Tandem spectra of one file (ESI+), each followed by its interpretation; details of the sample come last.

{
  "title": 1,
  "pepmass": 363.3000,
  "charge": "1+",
  "peaks": {"70.065": [7, "C4H8N+"], "72.081": [29, "C4H10N+"], "90.976": 10, "113.060": [29, "C6H9O2+"], "148.076": [13, "C9H10NO+"], "166.086": [16, "C9H12NO2+"], "346.274": [100, "C22H36NO2+"], "363.299": [14, "precursor"]}
}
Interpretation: Composition C22H39N2O2+; not identified further. Observed at 4.7 min.

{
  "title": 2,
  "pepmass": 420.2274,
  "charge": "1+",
  "peaks": {"130.065": [37, "C9H8N+"], "166.086": [68, "C9H12NO2+"], "180.102": [20, "C10H14NO2+"], "291.170": [13, "C16H23N2O3+"], "295.144": [100, "C18H19N2O2+"], "296.147": 12, "303.170": [7, "C17H23N2O3+"]}
}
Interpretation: Ion formula probably C25H30N3O3+. Observed at 4.8 min.

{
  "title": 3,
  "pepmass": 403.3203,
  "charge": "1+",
  "peaks": {"81.070": [15, "C6H9+"], "83.086": [14, "C6H11+"], "95.086": [31, "C7H11+"], "107.086": [22, "C8H11+"], "109.101": [19, "C8H13+"], "111.080": [16, "C7H11O+"], "113.096": [14, "C7H13O+"], "121.101": [15, "C9H13+"], "129.091": [28, "C7H13O2+"], "133.101": [14, "C10H13+"], "135.117": [20, "C10H15+"], "145.101": [38, "C11H13+"], "147.117": [20, "C11H15+"], "159.117": [30, "C12H15+"], "161.133": [17, "C12H17+"], "173.133": [15, "C13H17+"], "187.148": [16, "C14H19+"], "199.148": [14, "C15H19+"], "213.164": [18, "C16H21+"], "215.180": [14, "C16H23+"], "227.180": [22, "C17H23+"], "239.180": 15, "241.196": [16, "C18H25+"], "253.195": 28, "349.290": [22, "C26H37+"], "367.299": [18, "C26H39O+"], "385.311": [100, "C26H41O2+"], "386.313": 20}
}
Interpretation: Composition C26H43O3+; not identified further. Likely class: Steroids and steroid derivatives. Observed at 4.8 min.

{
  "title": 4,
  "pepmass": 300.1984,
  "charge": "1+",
  "peaks": {"67.055": [15, "C5H7+"], "69.070": [18, "C5H9+"], "79.054": [21, "C6H7+"], "81.070": [26, "C6H9+"], "83.085": [10, "C6H11+"], "93.070": [42, "C7H9+"], "95.086": [21, "C7H11+"], "105.070": [7, "C8H9+"], "107.086": [28, "C8H11+"], "109.101": [13, "C8H13+"], "112.076": [10, "C6H10NO+"], "119.086": [8, "C9H11+"], "121.065": [10, "C8H9O+"], "121.101": [32, "C9H13+"], "123.117": [12, "C9H15+"], "125.060": [12, "C7H9O2+"], "135.080": [11, "C9H11O+"], "139.075": [11, "C8H11O2+"], "153.091": [9, "C9H13O2+"], "161.133": [17, "C12H17+"], "163.148": [100, "C12H19+"], "164.152": 10, "169.065": 7, "187.149": [13, "C14H19+"], "205.159": [12, "C14H21O+"], "215.071": 8, "223.170": [9, "C14H23O2+"], "283.172": [36, "C16H27O2S+"]}
}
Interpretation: Composition C16H30NO2S+; not identified further. Observed at 4.8 min.

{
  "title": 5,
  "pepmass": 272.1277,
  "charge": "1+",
  "peaks": {"72.081": 7, "98.060": [7, "C5H8NO+"], "135.044": [27, "C8H7O2+"], "171.044": [5, "C11H7O2+"], "173.059": [4, "C11H9O2+"], "201.055": [100, "C12H9O3+"], "202.058": 5, "254.248": 8, "272.128": [72, "precursor"]}
}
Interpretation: [M+H]+ of C16H17NO3. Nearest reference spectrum Piperyline, O=C(C=CC=Cc1ccc2c(c1)OCO2)N1CCCC1; the fit is partial, so an isomer is as likely. Belongs to Organoheterocyclic compounds / Benzodioxoles. Observed at 4.9 min.

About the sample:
Organism or sample type: Homo sapiens
Acquired on: Q Exactive
Preparation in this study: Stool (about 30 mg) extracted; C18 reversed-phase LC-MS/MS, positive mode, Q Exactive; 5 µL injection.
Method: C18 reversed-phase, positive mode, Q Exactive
Material: feces
Clinical group: inflammatory bowel disease
Title: SEED - Hyperbaric
